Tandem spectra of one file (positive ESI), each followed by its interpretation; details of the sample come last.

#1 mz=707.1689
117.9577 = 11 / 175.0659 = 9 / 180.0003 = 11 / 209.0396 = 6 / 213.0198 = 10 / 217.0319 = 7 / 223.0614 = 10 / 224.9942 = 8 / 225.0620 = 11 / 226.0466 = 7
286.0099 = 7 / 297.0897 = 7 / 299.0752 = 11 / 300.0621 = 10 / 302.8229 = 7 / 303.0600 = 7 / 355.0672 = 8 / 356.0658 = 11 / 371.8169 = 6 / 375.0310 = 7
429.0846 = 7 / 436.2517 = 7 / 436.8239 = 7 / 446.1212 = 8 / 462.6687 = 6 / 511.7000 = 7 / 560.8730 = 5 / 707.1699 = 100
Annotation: No annotation. Retention time: 7.9 min.

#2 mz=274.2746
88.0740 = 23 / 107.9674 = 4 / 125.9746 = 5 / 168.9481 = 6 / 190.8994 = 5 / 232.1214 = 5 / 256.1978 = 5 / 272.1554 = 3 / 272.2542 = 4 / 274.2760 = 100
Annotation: No confident match or formula. Retention time: 9.1 min.

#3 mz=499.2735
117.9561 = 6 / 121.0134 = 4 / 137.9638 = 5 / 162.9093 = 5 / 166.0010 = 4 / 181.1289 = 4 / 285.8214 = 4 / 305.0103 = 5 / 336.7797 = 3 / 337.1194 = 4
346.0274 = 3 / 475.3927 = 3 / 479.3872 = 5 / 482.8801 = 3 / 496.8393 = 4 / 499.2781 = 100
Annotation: Unknown. Retention time: 8.2 min.

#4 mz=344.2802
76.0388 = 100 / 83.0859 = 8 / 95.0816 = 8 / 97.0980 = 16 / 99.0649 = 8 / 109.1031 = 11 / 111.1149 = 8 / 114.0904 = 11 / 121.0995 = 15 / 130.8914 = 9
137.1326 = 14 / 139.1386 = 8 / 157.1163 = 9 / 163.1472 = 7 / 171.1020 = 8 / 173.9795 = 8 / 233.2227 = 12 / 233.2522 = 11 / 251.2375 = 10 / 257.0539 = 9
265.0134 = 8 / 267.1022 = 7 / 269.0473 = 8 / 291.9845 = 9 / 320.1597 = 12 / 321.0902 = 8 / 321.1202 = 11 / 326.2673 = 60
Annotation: Composition C19H38NO4+; not identified further. Class: Carboxylic acids and derivatives. Retention time: 5.2 min.
Fragment ions: 76.0388 C2H6NO2+; 83.0859 C6H11+; 114.0904 C6H12NO+; 137.1326 C10H17+; 163.1472 C12H19+; 171.1020 C9H15O3+; 251.2375 C17H31O+; 326.2673 C19H36NO3+

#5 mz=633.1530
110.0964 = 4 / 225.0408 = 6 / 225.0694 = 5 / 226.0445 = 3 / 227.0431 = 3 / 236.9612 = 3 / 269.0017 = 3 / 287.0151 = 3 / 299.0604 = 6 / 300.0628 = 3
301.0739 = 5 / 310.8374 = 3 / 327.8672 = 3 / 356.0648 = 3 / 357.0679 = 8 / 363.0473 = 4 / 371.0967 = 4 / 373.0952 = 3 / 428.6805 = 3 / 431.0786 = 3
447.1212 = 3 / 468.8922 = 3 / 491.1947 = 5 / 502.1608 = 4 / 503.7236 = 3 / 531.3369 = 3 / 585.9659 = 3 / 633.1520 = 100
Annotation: No annotation. Retention time: 7.4 min.

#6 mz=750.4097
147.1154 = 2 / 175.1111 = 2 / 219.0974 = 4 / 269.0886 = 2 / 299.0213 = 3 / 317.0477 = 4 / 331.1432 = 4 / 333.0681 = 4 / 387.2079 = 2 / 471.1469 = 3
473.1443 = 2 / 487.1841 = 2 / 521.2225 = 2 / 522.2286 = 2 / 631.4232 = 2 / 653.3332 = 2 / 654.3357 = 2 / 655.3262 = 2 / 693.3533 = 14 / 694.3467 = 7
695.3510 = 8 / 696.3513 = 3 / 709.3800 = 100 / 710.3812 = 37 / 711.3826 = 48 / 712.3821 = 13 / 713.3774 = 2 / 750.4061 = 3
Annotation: No annotation. Retention time: 9.3 min.

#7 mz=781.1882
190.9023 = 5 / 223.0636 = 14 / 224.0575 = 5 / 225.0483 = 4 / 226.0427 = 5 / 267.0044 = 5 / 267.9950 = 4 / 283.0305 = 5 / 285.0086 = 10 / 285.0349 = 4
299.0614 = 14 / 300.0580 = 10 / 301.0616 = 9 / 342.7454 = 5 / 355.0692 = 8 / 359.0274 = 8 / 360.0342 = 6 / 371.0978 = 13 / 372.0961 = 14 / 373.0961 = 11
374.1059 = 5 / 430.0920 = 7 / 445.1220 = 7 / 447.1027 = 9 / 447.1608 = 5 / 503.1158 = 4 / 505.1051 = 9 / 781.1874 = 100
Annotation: Unassigned. Retention time: 8.4 min.

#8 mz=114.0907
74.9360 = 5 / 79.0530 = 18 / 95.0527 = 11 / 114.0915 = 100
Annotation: Composition C6H12NO+; not identified further. Retention time: 9.4 min.
Fragment ions: 79.0530 C6H7+; 114.0915 C6H12NO+ (precursor)

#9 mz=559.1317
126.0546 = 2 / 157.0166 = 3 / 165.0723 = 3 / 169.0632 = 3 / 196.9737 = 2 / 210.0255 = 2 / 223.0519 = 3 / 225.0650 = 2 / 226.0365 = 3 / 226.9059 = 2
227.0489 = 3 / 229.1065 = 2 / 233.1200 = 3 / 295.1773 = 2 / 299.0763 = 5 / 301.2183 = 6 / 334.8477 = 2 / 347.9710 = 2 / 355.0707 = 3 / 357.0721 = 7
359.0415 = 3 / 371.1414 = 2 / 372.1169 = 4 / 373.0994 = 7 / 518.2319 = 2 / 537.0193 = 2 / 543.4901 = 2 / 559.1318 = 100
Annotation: No annotation. Retention time: 6.7 min.

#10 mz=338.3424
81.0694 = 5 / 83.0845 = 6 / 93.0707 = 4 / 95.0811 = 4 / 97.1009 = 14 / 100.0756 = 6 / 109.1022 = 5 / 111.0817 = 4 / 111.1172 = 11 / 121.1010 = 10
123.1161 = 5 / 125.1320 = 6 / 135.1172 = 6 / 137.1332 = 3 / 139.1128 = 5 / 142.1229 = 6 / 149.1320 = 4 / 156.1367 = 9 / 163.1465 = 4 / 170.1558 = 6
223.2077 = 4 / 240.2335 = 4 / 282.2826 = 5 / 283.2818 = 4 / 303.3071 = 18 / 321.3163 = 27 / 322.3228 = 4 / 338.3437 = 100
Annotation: Ion C22H44NO+, likely [M+H]+ of C22H43NO; structure open. Class: Fatty Acyls. Retention time: 7.8 min.
Fragment ions: 81.0694 C6H9+; 83.0845 C6H11+; 93.0707 C7H9+; 97.1009 C7H13+; 100.0756 C5H10NO+; 111.1172 C8H15+; 121.1010 C9H13+; 123.1161 C9H15+; 125.1320 C9H17+; 135.1172 C10H15+; 137.1332 C10H17+; 142.1229 C8H16NO+; 149.1320 C11H17+; 156.1367 C9H18NO+; 163.1465 C12H19+; 321.3163 C22H41O+; 338.3437 C22H44NO+ (precursor)

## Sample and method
Organism listed for the study: Homo sapiens
MS platform: maXis
Preparation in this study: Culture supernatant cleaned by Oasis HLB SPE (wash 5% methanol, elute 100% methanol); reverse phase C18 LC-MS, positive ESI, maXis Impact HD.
Strain: Bacteroides fragilis CL07T12C05
Extract: SPE, 100% methanol elution
Setting: anaerobic
Medium: reinforced clostridial medium
Method: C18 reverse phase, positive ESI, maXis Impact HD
Material: culture supernatant
Study: HMP cultures full set
Keywords: bacteria, cultures, gut
